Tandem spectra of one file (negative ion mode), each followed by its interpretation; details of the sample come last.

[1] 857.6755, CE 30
797.6541;100 C46H90N2O6P- (C2H4O2 lost), 168.0430;93 C4H11NO4P-,
78.9590;80 O3P-, 798.6567;6
Annotation: [M+HCOO]- of SM 42:2;O2, C47H93N2O6P (rule-based lipid annotation). RT 20.8 min.

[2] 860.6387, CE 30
309.2800;100 C20H37O2-, 281.2485;33 C18H33O2-,
800.6328;33, 283.2643;31 C18H35O2-,
78.9589;25 O3P-, 168.0430;22 C4H11NO4P-,
311.2948;13 C20H39O2-, 799.6583;10,
169.0464;5
Annotation: Ion formula C47H91NO10P-; adduct and structure open. Class: Glycerophospholipids. RT 20.8 min.

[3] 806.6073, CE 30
329.2489;100 C22H33O2-, 806.6096;44 precursor,
255.2331;27 C16H31O2-, 494.3610;12 C25H53NO6P-,
78.9590;11 O3P-, 285.2590;9 C21H33-,
303.2320;8 C20H31O2-, 357.2807;8 C24H37O2-,
283.2641;7 C18H35O2-, 241.2176;6 C15H29O2-,
140.0115;6 C2H7NO4P-, 418.7427;6
Annotation: Likely formula C47H86NO7P ([M-H]-, ion C47H85NO7P-). Class: Glycerophospholipids. RT 20.9 min.

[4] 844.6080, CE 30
339.3265;100 C22H43O2-, 152.9958;46 C3H6O5P-,
281.2488;31 C18H33O2-, 757.5751;27 C43H82O8P- (C3H5NO2 lost),
78.9587;25 O3P-, 475.3182;14 C25H48O6P-,
89.0245;9 C3H5O3-, 618.5784;6,
798.6500;5, 844.6031;5 precursor,
784.6349;5, 101.0246;4 C4H5O3-,
493.3292;4 C25H50O7P-
Annotation: Level 3: PS 18:1_22:0 | C46H88NO10P | [M-H]-. Double-bond positions are not determined. RT 21.0 min.

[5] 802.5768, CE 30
327.2341;100, 802.5724;49 precursor,
283.2424;48 C21H31-, 492.3470;27,
78.9591;16 O3P-, 196.0393;12,
410.8560;12, 82.0425;12,
279.2337;12 C18H31O2-, 140.0116;12 C2H7NO4P-,
648.0815;11, 528.4969;11,
536.2662;11, 104.9989;9
Annotation: Likely formula C47H82NO7P ([M-H]-, ion C47H81NO7P-). Class: Glycerophospholipids. RT 21.0 min.

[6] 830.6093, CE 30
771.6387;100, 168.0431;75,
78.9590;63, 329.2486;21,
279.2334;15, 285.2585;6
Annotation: No annotation. RT 21.0 min.

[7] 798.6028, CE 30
281.2487;100 C18H33O2-, 309.2800;99 C20H37O2-,
337.3118;47 C22H41O2-, 798.5992;19 precursor,
140.0114;6 C2H7NO4P-, 309.3149;5
Annotation: Fragments are those of a phosphatidylethanolamine. Mass fits PE 40:2, C45H86NO8P, as [M-H]-. Only the total of carbons and double bonds is known. RT 21.0 min.

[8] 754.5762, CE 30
279.2329;100 C18H31O2-, 754.5740;13 precursor,
492.3460;6 C25H51NO6P-, 307.2655;5
Annotation: [M-H]- of PE O-38:3, C43H82NO7P. RT 21.0 min.

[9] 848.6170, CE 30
61.9881;100, 303.2328;69 C20H31O2-,
78.9590;39 O3P-, 365.3421;34 C24H45O2-,
168.0428;27 C4H11NO4P-, 798.6558;25,
771.6400;7, 333.2804;6 C22H37O2-,
140.0126;5 C2H7NO4P-, 325.3114;5 C21H41O2-,
194.0253;4, 751.0880;4,
335.8942;4
Annotation: Ion formula C49H87NO8P-; adduct and structure open. Class: Glycerophospholipids. RT 21.1 min.

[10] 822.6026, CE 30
303.2333;100 C20H31O2-, 339.3258;94 C22H43O2-,
772.6393;58, 168.0424;46 C4H11NO4P-,
78.9588;39 O3P-, 279.2335;39 C18H31O2-,
822.6090;15 precursor, 757.5693;11,
555.8042;10, 173.2086;10,
521.8101;9, 176.9785;9,
271.9426;8
Annotation: [M-H]- of PE 42:4, C47H86NO8P. RT 21.1 min.

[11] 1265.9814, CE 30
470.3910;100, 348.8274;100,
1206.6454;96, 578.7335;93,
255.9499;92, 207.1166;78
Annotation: Not annotated. RT 21.1 min.

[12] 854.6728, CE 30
646.6141;100 C42H80NO3-, 59.0134;90 C2H3O2-,
808.6600;67, 101.0244;39 C4H5O3-,
89.0244;38 C3H5O3-, 390.3732;31 C26H48NO-,
71.0137;27 C3H3O2-, 133.9627;19,
648.8866;18, 511.9705;17,
119.0348;17 C4H7O4-, 283.2643;17 C18H35O2-,
534.8008;16, 614.5655;16 C41H74O3-•,
119.9703;15
Annotation: Likely formula C48H91NO8 ([M+HCOO]-, ion C49H92NO10-). RT 21.1 min.

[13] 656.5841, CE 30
610.5772;100 C38H76NO4- (CH2O2 lost), 311.2958;55 C20H39O2-,
354.3368;48 C22H44NO2-, 352.3220;20 C22H42NO2-,
366.3371;7 C23H44NO2-, 336.3251;7,
255.2338;6 C16H31O2-, 316.2867;6,
553.9474;5, 293.2872;5,
254.1271;5, 380.6898;5
Annotation: Ion formula C39H78NO6-; adduct and structure open. Class: Sphingolipids. RT 21.1 min.

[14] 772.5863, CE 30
309.2800;100 C20H37O2-, 283.2643;37 C18H35O2-,
281.2485;18 C18H33O2-, 772.5872;12 precursor,
311.2954;9 C20H39O2-, 140.0122;5 C2H7NO4P-
Annotation: PE 18:0_20:1, C43H84NO8P, [M-H]-; phosphatidylethanolamine by its class-specific fragments. RT 21.2 min.

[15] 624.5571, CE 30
578.5516;100 C37H72NO3- (CH2O2 lost), 336.3281;33 C22H42NO-,
322.3123;16 C21H40NO-, 223.2061;9 C15H27O-,
293.2866;6, 310.3123;6 C20H40NO-,
471.4998;5, 579.5504;5,
279.2681;5, 493.6697;5,
226.1273;4, 352.3233;4,
280.1252;4, 188.2051;4,
530.5296;4 C36H68NO- (C2H6O4 lost), 316.3345;4,
284.0710;4
Annotation: Ion formula C38H74NO5-; adduct and structure open. Class: Sphingolipids. RT 21.2 min.

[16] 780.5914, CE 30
333.2796;100 C22H37O2-, 305.2489;26 C20H33O2-,
780.5876;16 precursor, 464.3128;8,
140.0121;7 C2H7NO4P-
Annotation: Likely formula C45H84NO7P ([M-H]-, ion C45H83NO7P-). Class: Glycerophospholipids. RT 21.2 min.

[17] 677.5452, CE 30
112.9855;100 C2H2NaO4-, 68.9956;39 CH2NaO2-
Annotation: Ion formula C38H74N2NaO6-; adduct and structure open. This ion alone may not settle the call. RT 21.2 min.

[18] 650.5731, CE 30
604.5685;100 C39H74NO3- (CH2O2 lost), 350.3420;64 C23H44NO-,
235.2070;17 C16H27O-, 307.3016;10,
261.2217;9 C18H29O-, 574.5538;8,
324.3272;7 C21H42NO-, 366.3383;5 C23H44NO2-,
182.0860;5, 301.1481;5,
325.3113;5 C21H41O2-, 219.1327;4
Annotation: Ion formula C40H76NO5-; adduct and structure open. RT 21.3 min.

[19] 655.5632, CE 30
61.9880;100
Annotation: Ion formula C38H75N2O6-; adduct and structure open. This ion alone may not settle the call. RT 21.3 min.

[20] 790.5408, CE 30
283.2658;100, 327.2336;71 C22H31O2-,
255.2324;49 C16H31O2-, 196.0380;18 C5H11NO5P-,
790.5328;12 precursor, 281.2501;11,
520.0486;11, 171.9453;10,
638.2745;10, 366.1382;9,
283.2388;8
Annotation: [M-H]- of PE 18:0_22:6, C45H78NO8P (rule-based lipid annotation). Chain lengths come from the fragments; sn-positions and double-bond positions are open. RT 21.4 min.

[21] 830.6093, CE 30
327.2333;100 C22H31O2-, 78.9591;53 O3P-,
168.0432;49 C4H11NO4P-, 520.3738;42,
279.2349;20, 771.6408;20,
283.2404;14, 281.2486;13 C18H33O2-,
140.0115;12 C2H7NO4P-, 566.7228;12,
272.0406;11, 340.2693;10,
59.0136;10 C2H3O2-, 134.0083;9,
90.9055;9, 56.0226;7
Annotation: Likely formula C49H86NO7P ([M-H]-, ion C49H85NO7P-). Class: Glycerophospholipids. RT 21.4 min.

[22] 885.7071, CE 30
825.6850;100 C48H94N2O6P- (C2H4O2 lost), 168.0430;88 C4H11NO4P-,
78.9589;86 O3P-, 533.9017;8,
423.3832;8 C27H51O3-, 557.4496;8,
304.6716;7
Annotation: Fragments are those of a sphingomyelin. Mass fits SM 44:2;O2, C49H97N2O6P, as [M+HCOO]-. Sum composition; the individual chains are not resolved. RT 21.6 min.

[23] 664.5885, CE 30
618.5830;100 C40H76NO3- (CH2O2 lost), 364.3584;61 C24H46NO-,
321.3158;17 C22H41O-, 235.2069;16 C16H27O-,
338.3434;12 C22H44NO-, 261.2217;10 C18H29O-,
588.5750;10, 380.3534;9 C24H46NO2-,
570.5607;7 C39H72NO- (C2H6O4 lost), 586.5551;6 C39H72NO2- (C2H6O3 lost),
339.3271;5 C22H43O2-
Annotation: Ion formula C41H78NO5-; adduct and structure open. Class: Fatty Acyls. RT 21.6 min.

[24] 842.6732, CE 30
634.6141;100 C41H80NO3-, 89.0243;87 C3H5O3-,
796.6577;58, 119.0348;52 C4H7O4-,
378.3716;42, 59.0133;35 C2H3O2-,
101.0243;35 C4H5O3-, 353.3437;29,
828.0656;28, 113.0245;27 C5H5O3-,
461.7893;27, 331.1313;26,
149.9609;21, 52.9834;20
Annotation: Likely formula C47H91NO8 ([M+HCOO]-, ion C48H92NO10-). RT 21.6 min.

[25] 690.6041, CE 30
644.5987;100 C42H78NO3- (CH2O2 lost), 390.3735;47 C26H48NO-,
388.3585;19 C26H46NO-, 235.2064;11 C16H27O-,
478.9073;9, 352.7705;8,
566.9598;8, 347.3297;7,
237.2228;7 C16H29O-, 364.3579;7 C24H46NO-,
261.2224;4 C18H29O-, 614.5865;4 C41H76NO2- (C2H4O3 lost),
612.5709;4 C41H74NO2- (C2H6O3 lost)
Annotation: Ion formula C43H80NO5-; adduct and structure open. RT 21.7 min.

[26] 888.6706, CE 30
281.2483;100 C18H33O2-, 339.3249;47,
828.6572;43, 337.3111;30 C22H41O2-,
253.2171;14 C16H29O2-, 168.0430;9 C4H11NO4P-,
309.2826;7, 255.2339;7,
444.6628;6, 354.3459;6,
90.9860;5, 141.1166;5,
62.0649;5, 70.0400;5,
62.0070;4
Annotation: Ion formula C49H95NO10P-; adduct and structure open. Class: Glycerophospholipids. RT 21.7 min.

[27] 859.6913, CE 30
799.6700;100 C46H92N2O6P- (C2H4O2 lost), 168.0430;98 C4H11NO4P-,
78.9590;82 O3P-, 800.6741;6
Annotation: Fragments are those of a sphingomyelin. Mass fits SM 42:1;O2, C47H95N2O6P, as [M+HCOO]-. Only the total of carbons and double bonds is known. RT 21.7 min.

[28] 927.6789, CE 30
112.9856;100 C2H2NaO4-, 799.6719;12 C46H92N2O6P- (C3H5NaO4 lost),
168.0432;7, 78.9589;4 O3P-
Annotation: Ion formula C49H97N2NaO10P-; adduct and structure open. This ion alone may not settle the call. RT 21.7 min.

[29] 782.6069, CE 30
335.2954;100 C22H39O2-, 279.2331;61 C18H31O2-,
782.6033;18 precursor, 307.2638;16 C20H35O2-,
592.9034;11, 668.2108;10,
280.2291;10 C17H30NO2-, 364.8067;8,
319.7085;8, 54.8985;7
Annotation: Likely formula C45H86NO7P ([M-H]-, ion C45H85NO7P-). Class: Glycerophospholipids. RT 21.7 min.

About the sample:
Acquired on: Thermo Q Exactive Orbitrap
Run details: run type: pooled QC; method: negative mode; material: Heart; treatment: Control Diet; chromatography: Reversed phase; Imtakt Cadenza CD-C18 (150 x 2.1mm, 3um); genotype: WT
Dataset: Effect of high fat diet on heart lipidome in CHCHD10 mutant mice
